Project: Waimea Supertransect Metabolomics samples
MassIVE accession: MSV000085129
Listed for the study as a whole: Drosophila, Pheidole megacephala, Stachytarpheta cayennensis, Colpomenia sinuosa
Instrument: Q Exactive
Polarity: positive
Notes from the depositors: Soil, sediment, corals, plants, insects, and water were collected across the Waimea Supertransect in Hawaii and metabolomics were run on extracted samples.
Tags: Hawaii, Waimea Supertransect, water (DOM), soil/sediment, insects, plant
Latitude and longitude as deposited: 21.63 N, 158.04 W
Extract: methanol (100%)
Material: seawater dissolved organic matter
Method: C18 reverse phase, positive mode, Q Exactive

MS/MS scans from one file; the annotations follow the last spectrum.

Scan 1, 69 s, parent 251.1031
88.040	0.25 C3H6NO2+
146.060	1.00 C9H8NO+
233.093	0.06 C12H13N2O3+ (H2O lost)
251.103	0.14 C12H15N2O4+ precursor
Scan 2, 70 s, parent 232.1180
84.045	0.05 C4H6NO+
85.029	1.00 C4H5O2+
98.061	0.14 C5H8NO+
111.044	0.06 C6H7O2+
127.075	0.06 C7H11O2+
136.076	0.04 C8H10NO+ (C2H8O4 lost)
140.070	0.05 C7H10NO2+ (C3H8O3 lost)
168.103	0.09 C9H14NO2+ (CH2O2 + H2O lost)
172.096	0.04
173.081	0.17 C8H13O4+ (C2H5NO lost)
182.081	0.04
214.107	0.04 C10H16NO4+ (H2O lost)
232.117	0.48 C10H18NO5+ precursor
Scan 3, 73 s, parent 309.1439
207.113	0.09 C11H15N2O2+
219.113	0.03 C12H15N2O2+ (C3H6O3 lost)
237.123	0.14 C12H17N2O3+ (C3H4O2 lost)
247.108	0.03 C13H15N2O3+ (C2H6O2 lost)
248.115	0.07 C13H16N2O3+•
249.124	0.06 C13H17N2O3+ (C2H4O2 lost)
273.124	0.02 C15H17N2O3+ (2 H2O lost)
291.134	0.25 C15H19N2O4+ (H2O lost)
291.167	0.01
309.145	1.00 C15H21N2O5+ precursor
Scan 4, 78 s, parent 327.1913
102.055	0.05 C4H8NO2+
110.097	0.63 C7H12N+
154.086	0.09 C8H12NO2+
166.087	0.05 C9H12NO2+
190.123	0.10 C12H16NO+
192.102	0.04 C11H14NO2+
210.113	0.05 C11H16NO3+
218.118	0.07 C13H16NO2+
236.128	1.00 C13H18NO3+ (C3H9NO2 lost)
263.176	0.32 C15H23N2O2+ (CH2O2 + H2O lost)
281.186	0.73 C15H25N2O3+ (CH2O2 lost)
309.181	0.86 C16H25N2O4+ (H2O lost)
327.192	0.86 C16H27N2O5+ precursor
Scan 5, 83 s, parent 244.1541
86.097	0.02 C5H12N+
101.060	0.01 C5H9O2+
102.055	0.10 C4H8NO2+
107.086	0.02 C8H11+
110.097	0.02 C7H12N+
121.065	0.02 C8H9O+
180.138	0.01 C11H18NO+ (CH2O2 + H2O lost)
198.149	0.27 C11H20NO2+ (CH2O2 lost)
212.104	0.02
216.159	0.03 C11H22NO3+ (CO lost)
226.144	0.04 C12H20NO3+ (H2O lost)
244.155	1.00 C12H22NO4+ precursor
Scan 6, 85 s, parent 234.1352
83.050	0.06 C5H7O+
88.076	1.00 C4H10NO+
97.076	0.06
98.061	0.12 C5H8NO+
101.060	0.09 C5H9O2+
106.087	0.71 C4H12NO2+
111.045	0.15 C6H7O2+
128.070	0.05 C6H10NO2+
129.055	0.06 C6H9O3+
140.071	0.22 C7H10NO2+ (C3H10O3 lost)
142.050	0.06
150.055	0.05
155.070	0.05 C8H11O3+ (C2H9NO2 lost)
170.081	0.05 C8H12NO3+ (C2H8O2 lost)
173.081	0.27 C8H13O4+ (C2H7NO lost)
174.066	0.04
184.096	0.04
198.113	0.09 C10H16NO3+ (2 H2O lost)
202.108	0.05 C9H16NO4+ (CH4O lost)
216.124	0.53 C10H18NO4+ (H2O lost)
Scan 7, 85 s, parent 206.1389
76.076	1.00 C3H10NO+
85.065	0.06 C5H9O+
95.050	0.06 C6H7O+
102.056	0.29 C4H8NO2+
103.076	0.06 C5H11O2+
170.118	0.21 C9H16NO2+ (2 H2O lost)
188.128	0.44 C9H18NO3+ (H2O lost)
206.139	0.71 C9H20NO4+ precursor
Scan 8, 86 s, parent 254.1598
77.060	0.06 C3H9O2+
87.045	0.40 C4H7O2+
89.060	0.16 C4H9O2+
103.040	0.42 C4H7O3+
103.076	0.12 C5H11O2+
107.071	0.06 C4H11O3+
163.097	0.94 C7H15O4+ (C3H9NO2 lost)
191.092	0.32 C8H15O5+ (C2H9NO lost)
209.102	1.00 C8H17O6+ (C2H7N lost)
Scan 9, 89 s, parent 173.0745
117.012	0.24 C3H5N2OS+ (C4H8 lost)
145.043	0.74 C5H9N2OS+ (C2H4 lost)
173.075	1.00 C7H13N2OS+ precursor
Scan 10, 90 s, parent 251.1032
88.040	0.23 C3H6NO2+
146.060	1.00 C9H8NO+
215.082	0.04 C12H11N2O2+ (2 H2O lost)
233.093	0.06 C12H13N2O3+ (H2O lost)
251.103	0.20 C12H15N2O4+ precursor
Scan 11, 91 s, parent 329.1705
112.076	0.13 C6H10NO+
130.086	0.09 C6H12NO2+
140.071	0.05 C7H10NO2+
158.081	1.00 C7H12NO3+
283.166	0.10 C14H23N2O4+ (CH2O2 lost)
311.160	0.09 C15H23N2O5+ (H2O lost)
329.171	0.37 C15H25N2O6+ precursor
Scan 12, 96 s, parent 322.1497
96.045	0.05 C5H6NO+
98.061	0.06 C5H8NO+
126.055	0.19 C6H8NO2+
138.055	1.00 C7H8NO2+
144.066	0.18 C6H10NO3+
168.066	0.20 C8H10NO3+
186.076	0.17 C8H12NO4+
290.124	0.06 C12H20NO7+ (CH4O lost)
Scan 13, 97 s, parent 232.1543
87.081	0.07 C5H11O+
97.065	0.10 C6H9O+
104.071	0.16 C4H10NO2+
129.091	0.43 C7H13O2+
232.155	1.00 C11H22NO4+ precursor
Scan 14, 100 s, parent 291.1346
130.065	0.70 C9H8N+
132.045	0.03 C8H6NO+
158.060	0.09 C10H8NO+
199.123	0.04 C13H15N2+ (C2H4O4 lost)
227.118	0.23 C14H15N2O+ (CH2O2 + H2O lost)
245.129	0.42 C14H17N2O2+ (CH2O2 lost)
267.882	0.04
273.093	0.21
273.123	0.15 C15H17N2O3+ (H2O lost)
291.135	1.00 C15H19N2O4+ precursor
Scan 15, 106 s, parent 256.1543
95.086	0.03 C7H11+
102.056	0.71 C4H8NO2+
119.086	0.05 C9H11+
147.081	0.04 C10H11O+
210.149	0.15 C12H20NO2+ (CH2O2 lost)
232.928	0.04
256.154	1.00 C13H22NO4+ precursor
Scan 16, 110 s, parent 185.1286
98.061	0.11 C5H8NO+ (C4H9NO lost)
100.076	0.06 C5H10NO+ (C4H7NO lost)
125.108	0.24 C7H13N2+ (C2H4O2 lost)
126.092	1.00 C7H12NO+ (C2H5NO lost)
143.118	0.12 C7H15N2O+ (C2H2O lost)
185.129	0.16 C9H17N2O2+ precursor
Scan 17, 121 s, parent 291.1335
82.066	0.07 C5H8N+
128.071	0.22 C6H10NO2+
130.065	0.47 C9H8N+
158.060	0.06 C10H8NO+
172.097	0.04 C8H14NO3+
199.123	0.08 C13H15N2+ (C2H4O4 lost)
227.118	0.51 C14H15N2O+ (CH2O2 + H2O lost)
245.129	0.20 C14H17N2O2+ (CH2O2 lost)
267.883	0.06
273.124	0.89 C15H17N2O3+ (H2O lost)
291.134	1.00 C15H19N2O4+ precursor
Scan 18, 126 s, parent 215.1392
97.065	0.55 C6H9O+
101.072	1.00 C4H9N2O+
179.118	0.22 C10H15N2O+ (2 H2O lost)
197.129	0.38 C10H17N2O2+ (H2O lost)
Scan 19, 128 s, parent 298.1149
100.051	0.08 C3H6N3O+
111.056	0.11 C5H7N2O+
139.050	0.48 C6H7N2O2+
171.077	0.07 C7H11N2O3+
181.072	0.16 C7H9N4O2+
193.072	0.44 C8H9N4O2+
209.067	0.55 C8H9N4O3+ (C3H7NO2 lost)
221.067	1.00 C9H9N4O3+ (C2H7NO2 lost)
223.083	0.05 C9H11N4O3+ (C2H5NO2 lost)
238.094	0.42 C9H12N5O3+ (C2H4O2 lost)
266.089	0.07 C10H12N5O4+ (CH4O lost)
270.120	0.16 C10H16N5O4+ (CO lost)
Scan 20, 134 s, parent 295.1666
96.081	0.08 C6H10N+
142.087	0.03 C7H12NO2+
154.086	0.11 C8H12NO2+
232.133	0.06 C14H18NO2+ (CH5NO2 lost)
249.124	0.17 C13H17N2O3+ (C2H6O lost)
249.160	0.64 C14H21N2O2+ (CH2O2 lost)
277.119	0.03
295.166	1.00 C15H23N2O4+ precursor
Scan 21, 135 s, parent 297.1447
80.050	0.30 C5H6N+
98.061	0.05 C5H8NO+
124.076	0.06 C7H10NO+
144.066	0.15 C6H10NO3+
154.087	0.12 C8H12NO2+
190.087	0.31 C11H12NO2+
215.119	0.44 C13H15N2O+ (CH6O4 lost)
216.103	0.07 C13H14NO2+ (CH7NO3 lost)
233.129	0.17 C13H17N2O2+ (CH2O2 + H2O lost)
234.113	0.07 C13H16NO3+ (CH5NO2 lost)
251.139	0.05
261.124	0.70 C14H17N2O3+ (2 H2O lost)
279.088	0.04
279.134	1.00 C14H19N2O4+ (H2O lost)
297.145	0.49 C14H21N2O5+ precursor
Scan 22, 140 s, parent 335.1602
229.134	0.06 C14H17N2O+
257.129	0.14 C15H17N2O2+ (C2H6O3 lost)
285.124	0.17 C16H17N2O3+ (CH6O2 lost)
289.155	0.10 C16H21N2O3+ (CH2O2 lost)
303.132	0.04
317.115	0.04
317.150	0.75 C17H21N2O4+ (H2O lost)
335.161	1.00 C17H23N2O5+ precursor
Scan 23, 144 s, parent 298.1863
87.045	0.22 C4H7O2+
89.060	0.37 C4H9O2+
103.040	0.77 C4H7O3+
103.076	0.05 C5H11O2+
114.092	0.12
121.086	0.25 C5H13O3+
131.071	0.26 C6H11O3+
133.086	0.53 C6H13O3+
147.065	0.14 C6H11O4+
151.097	0.06 C6H15O4+
207.123	0.55 C9H19O5+ (C3H9NO2 lost)
235.118	0.36 C10H19O6+ (C2H9NO lost)
253.129	1.00 C10H21O7+ (C2H7N lost)
298.186	0.12 C12H28NO7+ precursor
Scan 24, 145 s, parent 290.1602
81.071	0.05 C6H9+
84.081	0.19 C5H10N+
99.045	0.04 C5H7O2+
102.056	0.06 C4H8NO2+
109.065	0.02 C7H9O+
111.045	0.02 C6H7O2+
114.055	0.02 C5H8NO2+
125.060	0.02 C7H9O2+
126.055	0.02 C6H8NO2+
128.071	0.03 C6H10NO2+
132.066	0.03 C5H10NO3+
138.055	0.10 C7H8NO2+
167.071	0.03
188.092	0.06 C8H14NO4+
196.134	0.04 C11H18NO2+ (C2H6O4 lost)
202.108	0.06 C9H16NO4+ (C4H8O2 lost)
212.128	0.04 C11H18NO3+ (C2H6O3 lost)
230.139	0.02 C11H20NO4+ (C2H4O2 lost)
240.123	0.16 C12H18NO4+ (CH6O2 lost)
244.155	0.15 C12H22NO4+ (CH2O2 lost)
258.134	0.16 C12H20NO5+ (CH4O lost)
290.160	1.00 C13H24NO6+ precursor
Scan 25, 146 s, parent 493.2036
84.045	0.06 C4H6NO+
96.045	0.05 C5H6NO+
126.055	0.26 C6H8NO2+
138.055	1.00 C7H8NO2+
144.066	0.24 C6H10NO3+
168.066	0.33 C8H10NO3+
181.073	0.05
186.077	0.32 C8H12NO4+
204.087	0.40 C8H14NO5+
290.122	0.06

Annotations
1 (251.1031): Ion C12H15N2O4+, likely [M+H]+ of C12H14N2O4; structure open.
Ranked candidates for C12H14N2O4 [M+H]+: COC(=O)C(N)CC1(O)C(=O)Nc2ccccc21 (in silico): 10%; other: 90%
2 (232.1180): Composition C10H18NO5+; not identified further.
3 (309.1439): Tentative composition C15H21N2O5+. Estimated probability 0.72.
4 (327.1913): Ion C16H27N2O5+, likely [M+H]+ of C16H26N2O5; structure open. Estimated probability 0.87.
5 (244.1541): Composition C12H22NO4+; not identified further.
6 (234.1352): Ion C10H20NO5+, likely [M+H]+ of C10H19NO5; structure open. Estimated probability 0.97.
Ranked candidates for C10H19NO5 [M+H]+: O=C(O)CCCCC(=O)OCCNCCO (in silico): 8%; 6-[bis(2-hydroxyethyl)amino]-6-oxohexanoic acid, O=C(O)CCCCC(=O)N(CCO)CCO (in silico): 4%; other: 88%
7 (206.1389): [M+H]+ of Dexpanthenol (C9H19NO4); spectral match. CC(C)(CO)C(O)C(=O)NCCCO
8 (254.1598): Composition C10H24NO6+; not identified further. Estimated probability 0.98.
9 (173.0745): Ion C7H13N2OS+, likely [M+H]+ of C7H12N2OS; structure open.
Ranked candidates for C7H12N2OS [M+H]+: 3-ethyl-2-ethylimino-1,3-thiazolidin-4-one, CCN=C1SCC(=O)N1CC: 13%; 1,3-diethyl-2-sulfanylideneimidazolidin-4-one, CCN1CC(=O)N(CC)C1=S: 9%; other: 78%
10 (251.1032): Ion C12H15N2O4+, likely [M+H]+ of C12H14N2O4; structure open.
Ranked candidates for C12H14N2O4 [M+H]+: COC(=O)C(N)CC1(O)C(=O)Nc2ccccc21 (in silico): 10%; other: 90%
11 (329.1705): Ion C15H25N2O6+, likely [M+H]+ of C15H24N2O6; structure open. Estimated probability 0.95.
12 (322.1497): Ion C13H24NO8+, likely [M+H]+ of C13H23NO8; structure open.
Ranked candidates for C13H23NO8 [M+H]+: COC(=O)C(C)OC1C(O)C(CO)OC(OC)C1NC(C)=O: 30%; CC(=O)NC1C(OCCCCC(=O)O)OC(CO)C(O)C1O: 3%; other: 67%
13 (232.1543): Composition C11H22NO4+; not identified further. Estimated probability 0.96.
14 (291.1346): Ion C15H19N2O4+, likely [M+H]+ of C15H18N2O4; structure open. Estimated probability 0.94.
15 (256.1543): Composition C13H22NO4+; not identified further.
16 (185.1286): Composition C9H17N2O2+; not identified further. Estimated probability 1.00.
17 (291.1335): Ion C15H19N2O4+, likely [M+H]+ of C15H18N2O4; structure open.
18 (215.1392): Ion C10H19N2O3+, likely [M+H]+ of C10H18N2O3; structure open. Class: Carboxylic acids and derivatives. Estimated probability 0.89.
Ranked candidates for C10H18N2O3 [M+H]+: CCCC=CC(=O)NC(CCN)C(=O)O (in silico): 18%; other: 82%
19 (298.1149): Composition C11H16N5O5+; not identified further.
20 (295.1666): Composition C15H23N2O4+; not identified further. Estimated probability 0.98.
Ranked candidates for C15H22N2O4 [M+H]+: NCCCCC(NC(Cc1ccccc1)C(=O)O)C(=O)O: 8%; 2-(6-aminohexanoylamino)-3-(4-hydroxyphenyl)propanoic acid, NCCCCCC(=O)NC(Cc1ccc(O)cc1)C(=O)O: 7%; NC(CCCCNC(Cc1ccccc1)C(=O)O)C(=O)O: 6%; other: 79%
21 (297.1447): Ion C14H21N2O5+, likely [M+H]+ of C14H20N2O5; structure open.
22 (335.1602): Ion C17H23N2O5+, likely [M+H]+ of C17H22N2O5; structure open. Estimated probability 0.87.
23 (298.1863): Composition C12H28NO7+; not identified further.
24 (290.1602): Ion C13H24NO6+, likely [M+H]+ of C13H23NO6; structure open.
25 (493.2036): Ion C20H33N2O12+, likely [M+H]+ of C20H32N2O12; structure open. Class: Organooxygen compounds. Estimated probability 0.93.
